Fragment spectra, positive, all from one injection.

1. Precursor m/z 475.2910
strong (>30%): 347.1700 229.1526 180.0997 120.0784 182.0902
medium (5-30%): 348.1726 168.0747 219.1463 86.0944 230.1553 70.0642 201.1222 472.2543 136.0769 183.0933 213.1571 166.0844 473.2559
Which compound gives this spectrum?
C25H39N4O5+; most likely C25H38N4O5 as [M+H]+. No structure assigned. Estimated probability 0.98. RT = 202 s.
Peaks:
70.0642 = C4H8N+
86.0944 = C5H12N+
166.0844 = C9H12NO2+
168.0747 = C7H10N3O2+
180.0997 = C10H14NO2+
182.0902 = C8H12N3O2+
201.1222 = C9H17N2O3+
213.1571 = C11H21N2O2+
219.1463 = C13H19N2O+
229.1526 = C11H21N2O3+

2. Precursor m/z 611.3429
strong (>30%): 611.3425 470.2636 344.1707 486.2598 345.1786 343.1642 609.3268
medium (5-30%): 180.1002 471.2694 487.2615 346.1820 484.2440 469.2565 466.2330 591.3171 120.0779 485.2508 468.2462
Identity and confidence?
No confident match or formula. RT = 202 s

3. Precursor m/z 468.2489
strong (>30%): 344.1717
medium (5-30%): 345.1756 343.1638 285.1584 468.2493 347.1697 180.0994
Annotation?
Unknown. RT = 204 s

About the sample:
Source: Homo sapiens
Mass spectrometer: maXis
Method: positive polarity, maXis Q-TOF
Material: homogenized human fecal material
Study: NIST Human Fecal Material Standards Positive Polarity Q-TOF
